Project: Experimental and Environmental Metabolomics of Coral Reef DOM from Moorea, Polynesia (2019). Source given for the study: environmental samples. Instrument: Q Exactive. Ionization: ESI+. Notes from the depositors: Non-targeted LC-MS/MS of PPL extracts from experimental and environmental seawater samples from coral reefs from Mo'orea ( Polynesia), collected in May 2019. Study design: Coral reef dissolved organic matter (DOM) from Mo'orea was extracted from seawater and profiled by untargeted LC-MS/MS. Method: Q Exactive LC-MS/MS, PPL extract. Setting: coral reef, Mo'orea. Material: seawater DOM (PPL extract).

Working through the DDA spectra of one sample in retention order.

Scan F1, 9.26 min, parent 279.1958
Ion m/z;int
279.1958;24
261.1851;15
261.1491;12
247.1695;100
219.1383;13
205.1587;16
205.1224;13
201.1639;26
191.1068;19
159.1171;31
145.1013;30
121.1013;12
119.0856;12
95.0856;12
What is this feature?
Ion formula C17H27O3+; adduct and structure open.
Peak assignments: 279.1958 precursor; 261.1851 C17H25O2+; 247.1695 C16H23O2+; 219.1383 C14H19O2+; 205.1587 C14H21O+; 205.1224 C13H17O2+; 201.1639 C15H21+; 191.1068 C12H15O2+; 159.1171 C12H15+; 145.1013 C11H13+; 121.1013 C9H13+; 119.0856 C9H11+; 95.0856 C7H11+

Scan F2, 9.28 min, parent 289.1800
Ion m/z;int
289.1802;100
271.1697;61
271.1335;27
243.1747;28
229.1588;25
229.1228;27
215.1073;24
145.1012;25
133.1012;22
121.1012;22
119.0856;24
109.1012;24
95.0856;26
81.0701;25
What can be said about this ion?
Ion formula C18H25O3+; adduct and structure open.
Peak assignments: 289.1802 precursor; 271.1697 C18H23O2+; 243.1747 C17H23O+; 229.1588 C16H21O+; 229.1228 C15H17O2+; 215.1073 C14H15O2+; 145.1012 C11H13+; 133.1012 C10H13+; 121.1012 C9H13+; 119.0856 C9H11+; 109.1012 C8H13+; 95.0856 C7H11+; 81.0701 C6H9+

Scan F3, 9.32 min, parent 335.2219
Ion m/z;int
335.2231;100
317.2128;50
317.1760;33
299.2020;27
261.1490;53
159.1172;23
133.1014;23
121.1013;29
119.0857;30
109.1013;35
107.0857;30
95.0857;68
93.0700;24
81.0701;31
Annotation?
Ion formula C20H31O4+; adduct and structure open.
Peak assignments: 335.2231 precursor; 261.1490 C16H21O3+; 159.1172 C12H15+; 133.1014 C10H13+; 121.1013 C9H13+; 119.0857 C9H11+; 109.1013 C8H13+; 107.0857 C8H11+; 95.0857 C7H11+; 93.0700 C7H9+; 81.0701 C6H9+

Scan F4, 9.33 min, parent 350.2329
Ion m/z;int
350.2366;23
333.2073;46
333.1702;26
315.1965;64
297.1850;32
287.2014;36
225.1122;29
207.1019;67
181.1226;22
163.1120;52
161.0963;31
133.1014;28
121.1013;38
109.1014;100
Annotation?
Ion C20H32NO4+, likely [M+NH4]+ of C20H28O4; structure open.
Peak assignments: 350.2366 precursor; 333.2073 C20H29O4+; 315.1965 C20H27O3+; 297.1850 C20H25O2+; 287.2014 C19H27O2+; 225.1122 C12H17O4+; 207.1019 C12H15O3+; 181.1226 C11H17O2+; 163.1120 C11H15O+; 161.0963 C11H13O+; 133.1014 C10H13+; 121.1013 C9H13+; 109.1014 C8H13+

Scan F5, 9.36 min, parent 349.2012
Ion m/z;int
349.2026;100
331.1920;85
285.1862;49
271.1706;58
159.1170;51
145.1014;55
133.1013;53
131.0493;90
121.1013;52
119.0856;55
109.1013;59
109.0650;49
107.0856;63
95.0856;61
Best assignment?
Ion C20H29O5+, likely [M+H]+ of C20H28O5; structure open.
Peak assignments: 349.2026 precursor; 285.1862 C19H25O2+; 271.1706 C18H23O2+; 159.1170 C12H15+; 145.1014 C11H13+; 133.1013 C10H13+; 131.0493 C9H7O+; 121.1013 C9H13+; 119.0856 C9H11+; 109.1013 C8H13+; 109.0650 C7H9O+; 107.0856 C8H11+; 95.0856 C7H11+

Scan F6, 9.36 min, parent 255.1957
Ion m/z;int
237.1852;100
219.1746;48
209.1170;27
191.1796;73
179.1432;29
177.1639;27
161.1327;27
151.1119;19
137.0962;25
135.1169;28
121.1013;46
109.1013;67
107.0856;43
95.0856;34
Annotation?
Ion formula C15H27O3+; adduct and structure open.
Peak assignments: 237.1852 C15H25O2+; 219.1746 C15H23O+; 191.1796 C14H23+; 179.1432 C12H19O+; 177.1639 C13H21+; 161.1327 C12H17+; 151.1119 C10H15O+; 137.0962 C9H13O+; 135.1169 C10H15+; 121.1013 C9H13+; 109.1013 C8H13+; 107.0856 C8H11+; 95.0856 C7H11+

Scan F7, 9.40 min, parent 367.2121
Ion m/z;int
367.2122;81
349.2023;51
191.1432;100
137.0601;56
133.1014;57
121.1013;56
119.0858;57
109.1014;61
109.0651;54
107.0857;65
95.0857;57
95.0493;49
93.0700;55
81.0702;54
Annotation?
Ion formula C20H31O6+; adduct and structure open.
Peak assignments: 367.2122 precursor; 349.2023 C20H29O5+; 191.1432 C13H19O+; 137.0601 C8H9O2+; 133.1014 C10H13+; 121.1013 C9H13+; 119.0858 C9H11+; 109.1014 C8H13+; 109.0651 C7H9O+; 107.0857 C8H11+; 95.0857 C7H11+; 95.0493 C6H7O+; 93.0700 C7H9+; 81.0702 C6H9+

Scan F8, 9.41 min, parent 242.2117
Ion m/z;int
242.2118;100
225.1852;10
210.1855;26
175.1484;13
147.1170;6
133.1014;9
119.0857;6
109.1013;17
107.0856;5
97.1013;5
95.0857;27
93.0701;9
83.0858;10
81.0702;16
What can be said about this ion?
Ion formula C14H28NO2+; adduct and structure open.
Peak assignments: 242.2118 precursor; 225.1852 C14H25O2+; 210.1855 C13H24NO+; 175.1484 C13H19+; 147.1170 C11H15+; 133.1014 C10H13+; 119.0857 C9H11+; 109.1013 C8H13+; 107.0856 C8H11+; 97.1013 C7H13+; 95.0857 C7H11+; 93.0701 C7H9+; 83.0858 C6H11+; 81.0702 C6H9+
